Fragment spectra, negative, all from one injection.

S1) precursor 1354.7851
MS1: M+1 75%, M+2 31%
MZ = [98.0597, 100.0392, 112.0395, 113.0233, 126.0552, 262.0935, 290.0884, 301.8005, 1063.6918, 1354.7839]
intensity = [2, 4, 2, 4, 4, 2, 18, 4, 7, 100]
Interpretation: Composition C65H116N3O26-; not identified further. RT 4.0 min. CE 40.
Peaks: 112.0395 = C5H6NO2-; 113.0233 = C5H5O3-; 126.0552 = C6H8NO2-; 262.0935 = C10H16NO7-; 290.0884 = C11H16NO8-; 1063.6918 = C59H99O16-; 1354.7839 = precursor

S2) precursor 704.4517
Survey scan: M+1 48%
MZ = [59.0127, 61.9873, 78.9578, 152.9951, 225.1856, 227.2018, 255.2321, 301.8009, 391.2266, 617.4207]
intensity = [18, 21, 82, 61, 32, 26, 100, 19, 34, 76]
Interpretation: [M-H]- of PS 30:1, C36H68NO10P (rule-based lipid annotation). RT 3.9 min. CE 40.
Peaks: 152.9951 = C3H6O5P-; 225.1856 = C14H25O2-; 227.2018 = C14H27O2-; 255.2321 = C16H31O2-

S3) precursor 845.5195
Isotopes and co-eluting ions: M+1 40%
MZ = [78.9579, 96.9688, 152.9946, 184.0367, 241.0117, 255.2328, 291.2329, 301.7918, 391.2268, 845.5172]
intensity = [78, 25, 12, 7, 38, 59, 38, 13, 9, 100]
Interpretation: [M-H]- of PI 16:0_19:3, C44H79O13P (rule-based lipid annotation). Chain lengths come from the fragments; sn-positions and double-bond positions are open. RT 4.4 min. CE 40.
Peaks: 96.9688 = H2O4P-; 152.9946 = C3H6O5P-; 241.0117 = C6H10O8P-; 255.2328 = C16H31O2-; 291.2329 = C19H31O2-; 391.2268 = C26H31O3-; 845.5172 = precursor

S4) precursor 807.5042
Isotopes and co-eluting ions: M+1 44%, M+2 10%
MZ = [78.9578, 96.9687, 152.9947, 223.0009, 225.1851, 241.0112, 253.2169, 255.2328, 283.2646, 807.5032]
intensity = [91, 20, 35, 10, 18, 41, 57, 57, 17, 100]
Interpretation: Lipid: PI 16:0_16:1 (C41H77O13P, [M-H]-). RT 4.3 min. CE 40.
Peaks: 96.9687 = H2O4P-; 152.9947 = C3H6O5P-; 223.0009 = C6H8O7P-; 225.1851 = C14H25O2-; 241.0112 = C6H10O8P-; 253.2169 = C16H29O2-; 255.2328 = C16H31O2-; 283.2646 = C18H35O2-; 807.5032 = precursor

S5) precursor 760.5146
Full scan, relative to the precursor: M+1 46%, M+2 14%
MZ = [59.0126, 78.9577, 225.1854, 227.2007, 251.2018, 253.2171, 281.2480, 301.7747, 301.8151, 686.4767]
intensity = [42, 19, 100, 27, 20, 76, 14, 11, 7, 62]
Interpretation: [M+CH3COO]- of PC 14:1_16:1, C38H72NO8P (rule-based lipid annotation). Double-bond positions are not determined. RT 4.2 min. CE 40.
Peaks: 225.1854 = C14H25O2-; 227.2007 = C14H27O2-; 251.2018 = C16H27O2-; 253.2171 = C16H29O2-; 281.2480 = C18H33O2-; 686.4767 = C37H69NO8P- loss of C3H6O2

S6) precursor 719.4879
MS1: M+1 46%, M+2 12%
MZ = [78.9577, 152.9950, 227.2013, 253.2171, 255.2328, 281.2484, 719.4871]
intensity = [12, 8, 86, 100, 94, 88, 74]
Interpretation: Level 3: PG 32:1 | C38H73O10P | [M-H]-. RT 4.1 min. CE 40.
Peaks: 152.9950 = C3H6O5P-; 227.2013 = C14H27O2-; 253.2171 = C16H29O2-; 255.2328 = C16H31O2-; 281.2484 = C18H33O2-; 719.4871 = precursor

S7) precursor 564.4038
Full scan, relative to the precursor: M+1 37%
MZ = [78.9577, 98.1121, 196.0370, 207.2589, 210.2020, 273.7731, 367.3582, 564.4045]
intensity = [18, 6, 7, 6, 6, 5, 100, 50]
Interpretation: [M-H]- of LPE 24:0, C29H60NO7P (rule-based lipid annotation). The spectrum gives chain length, not branching or attachment site. RT 4.4 min. CE 40.
Peaks: 196.0370 = C5H11NO5P-; 367.3582 = C24H47O2-; 564.4045 = precursor

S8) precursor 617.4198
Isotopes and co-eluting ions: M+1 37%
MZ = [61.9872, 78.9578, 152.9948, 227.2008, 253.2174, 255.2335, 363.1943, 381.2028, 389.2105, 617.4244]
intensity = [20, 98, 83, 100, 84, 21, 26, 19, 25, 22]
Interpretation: Level 3: PA 14:0_16:1 | C33H63O8P | [M-H]-. Double-bond positions are not determined. RT 4.2 min. CE 40.
Peaks: 152.9948 = C3H6O5P-; 227.2008 = C14H27O2-; 253.2174 = C16H29O2-; 255.2335 = C16H31O2-; 363.1943 = C17H32O6P-; 617.4244 = precursor

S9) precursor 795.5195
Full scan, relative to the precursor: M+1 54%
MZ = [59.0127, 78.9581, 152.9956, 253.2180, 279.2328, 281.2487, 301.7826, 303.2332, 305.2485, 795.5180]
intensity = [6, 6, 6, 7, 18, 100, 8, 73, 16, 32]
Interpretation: Head-group and chain ions give phosphatidylglycerol (or its isomer BMP): PG 18:1_20:4, C44H77O10P, [M-H]-. RT 4.3 min. CE 40.
Peaks: 78.9581 = O3P-; 152.9956 = C3H6O5P-; 279.2328 = C18H31O2-; 281.2487 = C18H33O2-; 303.2332 = C20H31O2-; 305.2485 = C20H33O2-; 795.5180 = precursor

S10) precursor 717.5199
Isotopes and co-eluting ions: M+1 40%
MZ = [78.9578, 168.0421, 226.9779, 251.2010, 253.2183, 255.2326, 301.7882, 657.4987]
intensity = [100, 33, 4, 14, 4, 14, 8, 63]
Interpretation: Fragments are those of a sphingomyelin. Mass fits SM 32:2;O2, C37H73N2O6P, as [M+HCOO]-. RT 3.9 min. CE 40.
Peaks: 168.0421 = C4H11NO4P-; 251.2010 = C16H27O2-; 255.2326 = C16H31O2-

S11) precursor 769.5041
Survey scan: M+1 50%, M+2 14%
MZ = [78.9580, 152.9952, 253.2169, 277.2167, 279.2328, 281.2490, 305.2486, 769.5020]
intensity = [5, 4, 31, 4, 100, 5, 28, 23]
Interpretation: Lipid: PG 18:2_18:2 (C42H75O10P, [M-H]-). Chain lengths come from the fragments; sn-positions and double-bond positions are open. RT 4.0 min. CE 40.
Peaks: 78.9580 = O3P-; 152.9952 = C3H6O5P-; 253.2169 = C16H29O2-; 277.2167 = C18H29O2-; 279.2328 = C18H31O2-; 281.2490 = C18H33O2-; 305.2486 = C20H33O2-; 769.5020 = precursor

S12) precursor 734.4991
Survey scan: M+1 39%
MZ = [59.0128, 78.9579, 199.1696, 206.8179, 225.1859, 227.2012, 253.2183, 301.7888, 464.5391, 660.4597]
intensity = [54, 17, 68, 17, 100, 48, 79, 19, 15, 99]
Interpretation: Fragments are those of a phosphatidylcholine. Mass fits PC 28:1, C36H70NO8P, as [M+CH3COO]-. Sum composition; the individual chains are not resolved. RT 4.0 min. CE 40.
Peaks: 59.0128 = C2H3O2-; 199.1696 = C12H23O2-; 225.1859 = C14H25O2-; 227.2012 = C14H27O2-; 660.4597 = C35H67NO8P- loss of C3H6O2

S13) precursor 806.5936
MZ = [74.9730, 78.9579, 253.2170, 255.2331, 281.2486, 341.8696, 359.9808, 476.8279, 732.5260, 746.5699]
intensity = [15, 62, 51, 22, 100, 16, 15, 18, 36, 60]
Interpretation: [M+HCOO]- of PC 34:0, C42H84NO8P. RT 4.0 min. CE 40.
Peaks: 253.2170 = C16H29O2-; 255.2331 = C16H31O2-; 281.2486 = C18H33O2-; 746.5699 = C41H81NO8P- loss of C2H4O2

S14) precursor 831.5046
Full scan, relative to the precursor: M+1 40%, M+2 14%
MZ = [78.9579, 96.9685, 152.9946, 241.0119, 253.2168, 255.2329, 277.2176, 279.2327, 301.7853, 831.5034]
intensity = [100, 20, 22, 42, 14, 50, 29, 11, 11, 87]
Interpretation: phosphatidylinositol; PI 34:3; C43H77O13P; [M-H]-. Sum composition; the individual chains are not resolved. RT 4.2 min. CE 40.
Peaks: 152.9946 = C3H6O5P-; 241.0119 = C6H10O8P-; 253.2168 = C16H29O2-; 255.2329 = C16H31O2-; 277.2176 = C18H29O2-; 279.2327 = C18H31O2-; 831.5034 = precursor

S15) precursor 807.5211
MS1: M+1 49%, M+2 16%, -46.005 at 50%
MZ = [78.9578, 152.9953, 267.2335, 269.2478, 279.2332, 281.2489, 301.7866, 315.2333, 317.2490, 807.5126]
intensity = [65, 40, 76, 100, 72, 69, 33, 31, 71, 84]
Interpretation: Fragments are those of a phosphatidylglycerol (or its isomer BMP). Mass fits PG 39:6, C45H77O10P, as [M-H]-. Sum composition; the individual chains are not resolved. RT 4.1 min. CE 40.
Peaks: 152.9953 = C3H6O5P-; 267.2335 = C17H31O2-; 269.2478 = C17H33O2-; 279.2332 = C18H31O2-; 281.2489 = C18H33O2-; 315.2333 = C21H31O2-; 317.2490 = C21H33O2-; 807.5126 = precursor

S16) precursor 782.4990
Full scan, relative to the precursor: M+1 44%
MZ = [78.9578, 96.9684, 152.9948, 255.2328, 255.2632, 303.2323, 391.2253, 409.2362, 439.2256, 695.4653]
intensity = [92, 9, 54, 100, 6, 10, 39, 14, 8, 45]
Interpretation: Level 3: PS 16:0_20:4 | C42H74NO10P | [M-H]-. RT 4.4 min. CE 40.
Peaks: 152.9948 = C3H6O5P-; 255.2328 = C16H31O2-; 303.2323 = C20H31O2-; 391.2253 = C19H36O6P-; 409.2362 = C19H38O7P-; 439.2256 = C23H36O6P-; 695.4653 = C39H68O8P- loss of C3H5NO2

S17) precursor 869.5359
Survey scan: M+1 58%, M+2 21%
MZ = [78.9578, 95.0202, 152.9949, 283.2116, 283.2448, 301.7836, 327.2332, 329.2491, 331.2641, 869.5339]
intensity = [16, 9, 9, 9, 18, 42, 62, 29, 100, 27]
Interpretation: Lipid: PG 44:10 (C50H79O10P, [M-H]-). RT 4.0 min. CE 40.
Peaks: 152.9949 = C3H6O5P-; 327.2332 = C22H31O2-; 331.2641 = C22H35O2-; 869.5339 = precursor

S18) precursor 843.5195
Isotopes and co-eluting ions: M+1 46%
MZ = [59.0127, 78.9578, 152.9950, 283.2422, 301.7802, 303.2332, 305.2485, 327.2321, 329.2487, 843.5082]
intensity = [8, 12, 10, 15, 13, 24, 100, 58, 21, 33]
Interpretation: phosphatidylglycerol (or its isomer BMP); PG 42:9; C48H77O10P; [M-H]-. Only the total of carbons and double bonds is known. RT 4.0 min. CE 40.
Peaks: 152.9950 = C3H6O5P-; 283.2422 = C21H31-; 303.2332 = C20H31O2-; 305.2485 = C20H33O2-; 327.2321 = C22H31O2-; 329.2487 = C22H33O2-; 843.5082 = precursor

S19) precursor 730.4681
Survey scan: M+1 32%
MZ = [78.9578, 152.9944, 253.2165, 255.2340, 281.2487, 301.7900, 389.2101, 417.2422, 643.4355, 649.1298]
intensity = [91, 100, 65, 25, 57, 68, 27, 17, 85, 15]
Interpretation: Fragments are those of a phosphatidylserine. Mass fits PS 16:1_16:1, C38H70NO10P, as [M-H]-. Double-bond positions are not determined. RT 4.0 min. CE 40.
Peaks: 253.2165 = C16H29O2-; 281.2487 = C18H33O2-; 389.2101 = C19H34O6P-

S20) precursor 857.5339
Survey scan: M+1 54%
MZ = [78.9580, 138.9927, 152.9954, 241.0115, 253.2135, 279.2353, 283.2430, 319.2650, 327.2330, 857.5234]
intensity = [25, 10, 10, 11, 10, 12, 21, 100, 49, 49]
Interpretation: [M-H]- of PG 21:3_22:6, C49H79O10P (rule-based lipid annotation). RT 4.1 min. CE 40.
Peaks: 78.9580 = O3P-; 152.9954 = C3H6O5P-; 241.0115 = C6H10O8P-; 283.2430 = C21H31-; 327.2330 = C22H31O2-; 857.5234 = precursor

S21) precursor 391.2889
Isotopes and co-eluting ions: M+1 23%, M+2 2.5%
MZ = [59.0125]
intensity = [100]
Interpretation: Unassigned. RT 4.0 min. CE 40.

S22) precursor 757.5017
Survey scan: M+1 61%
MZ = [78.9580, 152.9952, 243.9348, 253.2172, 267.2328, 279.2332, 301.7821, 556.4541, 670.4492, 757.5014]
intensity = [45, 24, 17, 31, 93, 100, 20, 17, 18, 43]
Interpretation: Head-group and chain ions give phosphatidylglycerol (or its isomer BMP): PG 17:1_18:2, C41H75O10P, [M-H]-. Double-bond positions are not determined. RT 4.0 min. CE 40.
Peaks: 78.9580 = O3P-; 152.9952 = C3H6O5P-; 253.2172 = C16H29O2-; 267.2328 = C17H31O2-; 279.2332 = C18H31O2-; 757.5014 = precursor

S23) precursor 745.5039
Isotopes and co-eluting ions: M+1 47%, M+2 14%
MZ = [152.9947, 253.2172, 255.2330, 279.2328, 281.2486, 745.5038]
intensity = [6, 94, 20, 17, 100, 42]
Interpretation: Level 3: PG 16:1_18:1 | C40H75O10P | [M-H]-. Chain lengths come from the fragments; sn-positions and double-bond positions are open. RT 4.2 min. CE 40.
Peaks: 152.9947 = C3H6O5P-; 253.2172 = C16H29O2-; 255.2330 = C16H31O2-; 279.2328 = C18H31O2-; 281.2486 = C18H33O2-; 745.5038 = precursor

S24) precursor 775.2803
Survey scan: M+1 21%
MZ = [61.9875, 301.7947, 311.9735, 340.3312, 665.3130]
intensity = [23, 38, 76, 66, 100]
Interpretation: No annotation. RT 4.3 min. CE 40.

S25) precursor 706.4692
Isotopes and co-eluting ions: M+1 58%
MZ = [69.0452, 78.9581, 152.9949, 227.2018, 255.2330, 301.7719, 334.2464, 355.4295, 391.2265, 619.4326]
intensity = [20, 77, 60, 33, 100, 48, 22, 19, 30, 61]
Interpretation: phosphatidylserine; PS 14:0_16:0; C36H70NO10P; [M-H]-. The spectrum gives chain length, not branching or attachment site. RT 4.2 min. CE 40.
Peaks: 78.9581 = O3P-; 152.9949 = C3H6O5P-; 227.2018 = C14H27O2-; 255.2330 = C16H31O2-; 619.4326 = C33H64O8P- loss of C3H5NO2

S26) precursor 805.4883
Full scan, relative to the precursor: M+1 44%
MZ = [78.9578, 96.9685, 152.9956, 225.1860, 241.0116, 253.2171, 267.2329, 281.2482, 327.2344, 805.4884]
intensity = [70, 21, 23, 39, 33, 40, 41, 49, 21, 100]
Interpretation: phosphatidylinositol; PI 32:2; C41H75O13P; [M-H]-. RT 3.9 min. CE 40.
Peaks: 96.9685 = H2O4P-; 152.9956 = C3H6O5P-; 225.1860 = C14H25O2-; 241.0116 = C6H10O8P-; 253.2171 = C16H29O2-; 267.2329 = C17H31O2-; 281.2482 = C18H33O2-; 805.4884 = precursor

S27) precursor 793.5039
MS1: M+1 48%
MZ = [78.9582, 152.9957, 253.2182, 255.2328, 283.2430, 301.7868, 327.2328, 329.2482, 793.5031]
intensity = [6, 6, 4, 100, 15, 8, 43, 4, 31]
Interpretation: Fragments are those of a phosphatidylglycerol (or its isomer BMP). Mass fits PG 16:0_22:6, C44H75O10P, as [M-H]-. Chain lengths come from the fragments; sn-positions and double-bond positions are open. RT 4.0 min. CE 40.
Peaks: 78.9582 = O3P-; 152.9957 = C3H6O5P-; 255.2328 = C16H31O2-; 283.2430 = C21H31-; 327.2328 = C22H31O2-; 329.2482 = C22H33O2-; 793.5031 = precursor

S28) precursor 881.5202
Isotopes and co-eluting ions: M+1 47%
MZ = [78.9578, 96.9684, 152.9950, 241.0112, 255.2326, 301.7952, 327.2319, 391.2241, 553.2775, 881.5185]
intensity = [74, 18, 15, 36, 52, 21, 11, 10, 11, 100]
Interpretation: Head-group and chain ions give phosphatidylinositol: PI 16:0_22:6, C47H79O13P, [M-H]-. Chain lengths come from the fragments; sn-positions and double-bond positions are open. RT 4.2 min. CE 40.
Peaks: 152.9950 = C3H6O5P-; 241.0112 = C6H10O8P-; 255.2326 = C16H31O2-; 327.2319 = C22H31O2-; 391.2241 = C19H36O6P-; 553.2775 = C25H46O11P-; 881.5185 = precursor

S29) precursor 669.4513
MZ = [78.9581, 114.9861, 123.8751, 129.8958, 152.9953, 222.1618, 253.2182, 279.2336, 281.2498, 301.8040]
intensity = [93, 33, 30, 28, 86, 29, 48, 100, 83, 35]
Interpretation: Lipid: PA 16:1_18:2 (C37H67O8P, [M-H]-). RT 4.4 min. CE 40.
Peaks: 78.9581 = O3P-; 152.9953 = C3H6O5P-; 222.1618 = C14H22O2-•

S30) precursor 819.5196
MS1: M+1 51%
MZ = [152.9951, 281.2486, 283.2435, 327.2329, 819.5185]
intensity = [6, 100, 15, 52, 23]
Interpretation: Fragments are those of a phosphatidylglycerol (or its isomer BMP). Mass fits PG 18:1_22:6, C46H77O10P, as [M-H]-. Chain lengths come from the fragments; sn-positions and double-bond positions are open. RT 4.1 min. CE 40.
Peaks: 152.9951 = C3H6O5P-; 281.2486 = C18H33O2-; 283.2435 = C21H31-; 327.2329 = C22H31O2-; 819.5185 = precursor

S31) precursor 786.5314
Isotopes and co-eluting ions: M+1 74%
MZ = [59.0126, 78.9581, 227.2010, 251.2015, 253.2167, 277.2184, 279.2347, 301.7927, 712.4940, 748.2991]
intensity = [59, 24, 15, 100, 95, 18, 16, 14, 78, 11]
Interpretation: [M+CH3COO]- of PC 16:1_16:2, C40H74NO8P (rule-based lipid annotation). Chain lengths come from the fragments; sn-positions and double-bond positions are open. RT 4.4 min. CE 40.
Peaks: 78.9581 = O3P-; 227.2010 = C14H27O2-; 251.2015 = C16H27O2-; 253.2167 = C16H29O2-

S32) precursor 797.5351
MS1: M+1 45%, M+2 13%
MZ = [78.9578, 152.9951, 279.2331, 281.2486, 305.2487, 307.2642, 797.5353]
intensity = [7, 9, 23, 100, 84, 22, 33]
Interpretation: Level 3: PG 18:1_20:3 | C44H79O10P | [M-H]-. Double-bond positions are not determined. RT 4.4 min. CE 40.
Peaks: 152.9951 = C3H6O5P-; 279.2331 = C18H31O2-; 281.2486 = C18H33O2-; 305.2487 = C20H33O2-; 307.2642 = C20H35O2-; 797.5353 = precursor

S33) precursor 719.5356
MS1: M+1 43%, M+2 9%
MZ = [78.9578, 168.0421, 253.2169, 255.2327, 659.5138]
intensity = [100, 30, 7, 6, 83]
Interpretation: SM 32:1;O2, C37H75N2O6P, [M+HCOO]-; sphingomyelin by its class-specific fragments. Sum composition; the individual chains are not resolved. RT 4.4 min. CE 40.
Peaks: 168.0421 = C4H11NO4P-; 253.2169 = C16H29O2-; 255.2327 = C16H31O2-; 659.5138 = C36H72N2O6P- loss of C2H4O2

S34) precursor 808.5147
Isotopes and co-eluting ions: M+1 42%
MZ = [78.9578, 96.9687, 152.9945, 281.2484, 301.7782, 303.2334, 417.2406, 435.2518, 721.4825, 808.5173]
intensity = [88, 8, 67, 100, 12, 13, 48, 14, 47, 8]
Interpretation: phosphatidylserine; PS 18:1_20:4; C44H76NO10P; [M-H]-. RT 4.4 min. CE 40.
Peaks: 96.9687 = H2O4P-; 281.2484 = C18H33O2-; 303.2334 = C20H31O2-; 417.2406 = C21H38O6P-; 435.2518 = C21H40O7P-; 808.5173 = precursor

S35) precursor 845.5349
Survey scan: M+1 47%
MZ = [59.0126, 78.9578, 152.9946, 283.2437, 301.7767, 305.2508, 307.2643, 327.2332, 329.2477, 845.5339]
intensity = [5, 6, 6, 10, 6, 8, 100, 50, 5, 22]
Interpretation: Fragments are those of a phosphatidylglycerol (or its isomer BMP). Mass fits PG 20:2_22:6, C48H79O10P, as [M-H]-. Double-bond positions are not determined. RT 4.2 min. CE 40.
Peaks: 152.9946 = C3H6O5P-; 307.2643 = C20H35O2-; 327.2332 = C22H31O2-; 329.2477 = C22H33O2-; 845.5339 = precursor

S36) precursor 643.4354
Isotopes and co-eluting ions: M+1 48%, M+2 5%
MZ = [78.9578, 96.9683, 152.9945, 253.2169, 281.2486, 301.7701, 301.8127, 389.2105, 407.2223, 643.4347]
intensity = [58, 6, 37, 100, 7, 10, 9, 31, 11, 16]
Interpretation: [M-H]- of PA 16:1_16:1, C35H65O8P (rule-based lipid annotation). RT 4.2 min. CE 40.
Peaks: 253.2169 = C16H29O2-; 281.2486 = C18H33O2-; 643.4347 = precursor

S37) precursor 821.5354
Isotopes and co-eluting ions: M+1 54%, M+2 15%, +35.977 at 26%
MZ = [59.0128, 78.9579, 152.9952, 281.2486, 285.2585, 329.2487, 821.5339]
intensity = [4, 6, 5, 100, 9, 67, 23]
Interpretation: phosphatidylglycerol (or its isomer BMP); PG 18:1_22:5; C46H79O10P; [M-H]-. RT 4.4 min. CE 40.
Peaks: 78.9579 = O3P-; 152.9952 = C3H6O5P-; 281.2486 = C18H33O2-; 285.2585 = C21H33-; 329.2487 = C22H33O2-; 821.5339 = precursor

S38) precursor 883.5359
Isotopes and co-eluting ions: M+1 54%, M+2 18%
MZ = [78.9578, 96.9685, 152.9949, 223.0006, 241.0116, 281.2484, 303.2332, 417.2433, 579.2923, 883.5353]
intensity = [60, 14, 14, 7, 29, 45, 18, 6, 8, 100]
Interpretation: Lipid: PI 18:1_20:4 (C47H81O13P, [M-H]-). Double-bond positions are not determined. RT 4.4 min. CE 40.
Peaks: 96.9685 = H2O4P-; 152.9949 = C3H6O5P-; 223.0006 = C6H8O7P-; 241.0116 = C6H10O8P-; 281.2484 = C18H33O2-; 303.2332 = C20H31O2-; 417.2433 = C28H33O3-; 579.2923 = C27H48O11P-; 883.5353 = precursor

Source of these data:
Organism or sample type: Homo sapiens
MS platform: Thermo Q Exactive HF hybrid Orbitrap
This injection: strain: A549; material: A549 cells; treatment: mock infection (DMEM only); time: 4 days
Study: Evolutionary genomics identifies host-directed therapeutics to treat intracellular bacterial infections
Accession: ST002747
